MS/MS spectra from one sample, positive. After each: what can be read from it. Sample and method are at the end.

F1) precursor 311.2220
57.070;103 "C4H9+"
67.054;125 "C5H7+"
69.070;87 "C5H9+"
71.086;81 "C5H11+"
79.054;112 "C6H7+"
81.034;140 "C5H5O+"
81.070;246 "C6H9+"
83.086;141 "C6H11+"
93.070;114 "C7H9+"
95.049;173 "C6H7O+"
95.086;146 "C7H11+"
99.081;81 "C6H11O+"
105.070;93 "C8H9+"
107.086;114 "C8H11+"
109.065;430 "C7H9O+"
111.081;91 "C7H11O+"
119.086;81 "C9H11+ loss of C9H20O4"
121.101;123
123.081;92 "C8H11O+ loss of C10H20O3"
137.060;700 "C8H9O2+ loss of C10H22O2"
137.096;78 "C9H13O+ loss of C9H18O3"
145.101;83 "C11H13+ loss of C7H18O4"
147.117;91 "C11H15+ loss of C7H16O4"
151.112;86 "C10H15O+ loss of C8H16O3"
165.128;411 "C11H17O+ loss of C7H14O3"
275.201;309 "C18H27O2+ loss of 2 H2O"
293.212;999 "C18H29O3+ loss of H2O"
294.215;115
Result: The ion is C18H31O4+. Retention time: 5.9 min.

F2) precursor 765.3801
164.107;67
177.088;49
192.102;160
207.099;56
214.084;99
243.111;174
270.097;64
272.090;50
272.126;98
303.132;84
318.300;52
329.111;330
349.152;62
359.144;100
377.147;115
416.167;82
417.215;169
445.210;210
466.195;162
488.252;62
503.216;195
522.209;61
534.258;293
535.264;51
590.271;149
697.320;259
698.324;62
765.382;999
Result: Unassigned. Retention time: 5.9 min.

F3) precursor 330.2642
55.055;122 "C4H7+"
67.054;408 "C5H7+"
69.070;195 "C5H9+"
81.070;467 "C6H9+"
83.086;216 "C6H11+"
93.070;226 "C7H9+"
95.086;300 "C7H11+"
97.101;126 "C7H13+"
107.086;185 "C8H11+"
109.101;609 "C8H13+"
111.081;127 "C7H11O+"
119.086;165 "C9H11+"
121.101;198
123.117;188
133.101;122
135.117;172 "C10H15+ loss of C8H21NO4"
139.112;179 "C9H15O+ loss of C9H21NO3"
147.117;130 "C11H15+ loss of C7H21NO4"
149.133;148 "C11H17+ loss of C7H19NO4"
155.107;256 "C9H15O2+ loss of C9H21NO2"
165.128;125 "C11H17O+ loss of C7H19NO3"
173.117;999 "C9H17O3+ loss of C9H19NO"
175.097;185 "C8H15O4+ loss of C10H21N"
268.264;896 "C17H34NO+ loss of CH2O3"
269.267;250
277.217;416 "C18H29O2+ loss of 2 H2O + NH3"
295.229;198
313.219;185
Result: The ion is C18H36NO4+. Retention time: 5.9 min.

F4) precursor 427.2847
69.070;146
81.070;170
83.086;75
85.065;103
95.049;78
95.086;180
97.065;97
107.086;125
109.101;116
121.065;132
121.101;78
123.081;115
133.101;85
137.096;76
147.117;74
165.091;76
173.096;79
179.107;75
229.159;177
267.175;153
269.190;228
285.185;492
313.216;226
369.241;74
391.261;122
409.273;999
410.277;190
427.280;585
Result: No confident match or formula. Retention time: 5.9 min.

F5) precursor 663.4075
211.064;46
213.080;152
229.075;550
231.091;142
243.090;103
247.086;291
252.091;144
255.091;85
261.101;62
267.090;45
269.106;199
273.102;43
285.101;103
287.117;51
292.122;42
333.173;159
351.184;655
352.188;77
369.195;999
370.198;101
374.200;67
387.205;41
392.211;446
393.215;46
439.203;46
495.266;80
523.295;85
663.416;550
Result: No confident match or formula. Retention time: 5.9 min.

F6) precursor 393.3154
57.070;134 "C4H9+"
69.070;495 "C5H9+"
71.049;292 "C4H7O+"
81.070;127 "C6H9+"
83.086;179 "C6H11+"
95.086;155 "C7H11+"
107.086;306 "C8H11+"
109.101;142 "C8H13+"
123.117;88
149.024;125
157.101;173 "C12H13+"
159.117;181 "C12H15+"
177.164;157 "C13H21+"
197.133;89 "C15H17+ loss of C13H24O"
201.128;217 "C14H17O+ loss of C14H24"
223.148;91 "C17H19+ loss of C11H22O"
227.143;140 "C16H19O+ loss of C12H22"
235.148;110 "C18H19+ loss of C10H22O"
249.164;211 "C19H21+ loss of C9H20O"
250.171;141 "C19H22+•"
251.179;93 "C19H23+ loss of C9H18O"
267.175;898 "C19H23O+ loss of C9H18"
268.178;131
291.211;173 "C22H27+ loss of C6H14O"
305.226;98 "C23H29+ loss of C5H12O"
309.221;98 "C22H29O+ loss of C6H12"
375.305;376 "C28H39+ loss of H2O"
393.317;999 "precursor"
Result: The ion is C28H41O+. Retention time: 5.9 min.

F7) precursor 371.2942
67.054;168 "C5H7+"
69.070;191 "C5H9+"
81.070;605 "C6H9+"
93.070;348 "C7H9+"
95.086;704 "C7H11+"
101.060;176 "C5H9O2+"
105.070;199 "C8H9+"
107.086;440 "C8H11+"
109.101;582 "C8H13+"
111.044;163 "C6H7O2+"
119.086;295 "C9H11+"
121.101;463
123.117;303
129.055;328
133.101;272
135.117;304 "C10H15+"
137.096;279 "C9H13O+"
145.101;199 "C11H13+"
147.066;299
147.117;276 "C11H15+"
149.133;291 "C11H17+"
159.117;249 "C12H15+"
161.133;248 "C12H17+"
163.148;191 "C12H19+"
173.133;176 "C13H17+ loss of C12H22O2"
268.264;311
353.285;330 "C25H37O+ loss of H2O"
371.296;999 "precursor"
Result: The ion is C25H39O2+. Retention time: 5.9 min.

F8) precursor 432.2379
69.034;64 "C4H5O+"
81.070;60 "C6H9+"
95.086;56 "C7H11+"
107.086;102 "C8H11+"
119.086;999 "C9H11+"
120.045;381
120.089;55
129.055;43 "C6H9O3+"
132.045;45
135.081;369 "C9H11O+"
150.055;83 "C8H8NO2+"
176.071;47 "C10H10NO2+"
242.154;64 "C16H20NO+ loss of C8H14O5"
260.165;90 "C16H22NO2+ loss of C8H12O4"
353.248;62
371.258;43
396.254;50
413.302;41
414.269;46
Result: The ion is C24H34NO6+. Retention time: 6.0 min.

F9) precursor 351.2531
57.034;669 "C3H5O+"
67.054;359 "C5H7+"
69.070;186 "C5H9+"
71.049;513 "C4H7O+"
79.054;279 "C6H7+"
81.070;659 "C6H9+"
83.086;184 "C6H11+"
93.070;546 "C7H9+"
95.086;606 "C7H11+"
97.065;408 "C6H9O+"
99.081;168 "C6H11O+"
105.070;150 "C8H9+"
107.086;478 "C8H11+"
109.101;328 "C8H13+"
111.081;263 "C7H11O+"
113.096;150 "C7H13O+"
119.086;184 "C9H11+"
121.101;999
123.117;159
133.101;227
135.117;731 "C10H15+"
147.117;194 "C11H15+"
149.133;251 "C11H17+"
155.107;210 "C9H15O2+ loss of C12H20O2"
159.117;147 "C12H15+ loss of C9H20O4"
332.230;153
333.242;680 "C21H33O3+ loss of H2O"
351.254;751 "precursor"
Result: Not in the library, but it fragments like FA 18:3;O offset by +56.0262 = +C3H4O. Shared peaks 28, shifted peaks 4. Formula C21H34O4, [M+H]+. The formula is firmer than the structure. Retention time: 6.0 min.

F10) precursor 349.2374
57.034;712
67.054;191 "C5H7+"
79.054;139 "C6H7+"
81.070;415 "C6H9+"
91.054;150 "C7H7+"
93.070;289 "C7H9+"
95.086;335 "C7H11+"
97.065;153 "C6H9O+"
105.070;133 "C8H9+"
107.086;234 "C8H11+"
109.101;164 "C8H13+"
111.081;191 "C7H11O+"
117.070;120 "C9H9+"
119.086;190 "C9H11+"
121.101;323
131.086;146 "C10H11+"
133.101;280
135.117;321 "C10H15+"
145.101;186 "C11H13+"
147.117;217 "C11H15+"
155.107;311
159.117;139 "C12H15+ loss of C9H18O4"
161.133;128 "C12H17+ loss of C9H16O4"
233.154;161
275.201;150 "C18H27O2+ loss of C3H6O2"
313.216;164 "C21H29O2+ loss of 2 H2O"
331.227;667 "C21H31O3+ loss of H2O"
349.237;999 "precursor"
Result: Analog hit: FA 18:2;O3 | [M+H-2H2O]+ | delta +56.0262 | +C3H4O. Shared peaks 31, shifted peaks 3. Ion formula C21H33O4+. The link is tentative. Retention time: 6.0 min.

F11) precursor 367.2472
57.034;906
67.054;297 "C5H7+"
79.054;206 "C6H7+"
81.070;656 "C6H9+"
91.054;245 "C7H7+"
93.070;398 "C7H9+"
95.086;589 "C7H11+"
105.070;214 "C8H9+"
107.086;446 "C8H11+"
109.101;292 "C8H13+"
111.081;172 "C7H11O+"
119.086;306 "C9H11+"
121.101;465
131.086;259 "C10H11+"
133.101;400
135.117;352 "C10H15+"
145.101;305 "C11H13+"
147.117;341 "C11H15+"
155.107;280
159.117;220 "C12H15+"
161.133;223 "C12H17+"
173.133;181 "C13H17+ loss of C8H18O5"
231.139;185
275.201;236 "C18H27O2+ loss of C3H8O3"
283.170;541
313.216;220 "C21H29O2+ loss of 3 H2O"
331.227;931 "C21H31O3+ loss of 2 H2O"
349.237;999 "C21H33O4+ loss of H2O"
Result: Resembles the [M+H-H2O]+ spectrum of FA 18:2;O3 (m/z 311.2217); the precursor differs by +C3H4O. 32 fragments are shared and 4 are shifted. That gives C21H35O5+. The formula is firmer than the structure. Retention time: 6.0 min.

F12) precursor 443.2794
67.055;44 "C5H7+"
85.065;114 "C5H9O+"
95.049;53 "C6H7O+"
95.086;65 "C7H11+"
113.060;133 "C6H9O2+"
189.091;71 "C12H13O2+"
283.170;999 "C19H23O2+ loss of C8H16O3"
284.173;133
367.227;198 "C24H31O3+ loss of C3H8O2"
425.268;347 "C27H37O4+ loss of H2O"
426.272;69
443.276;96 "precursor"
Result: The ion is C27H39O5+. Retention time: 6.0 min.

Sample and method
Source: Alternaria
Acquired on: Q Exactive
Study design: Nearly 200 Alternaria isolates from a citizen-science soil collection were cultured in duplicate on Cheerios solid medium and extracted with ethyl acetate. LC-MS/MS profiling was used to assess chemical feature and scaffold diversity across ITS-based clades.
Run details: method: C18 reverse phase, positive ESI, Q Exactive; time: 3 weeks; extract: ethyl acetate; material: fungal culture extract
Data set: Chemical and Genetic Fungal Diversity
MassIVE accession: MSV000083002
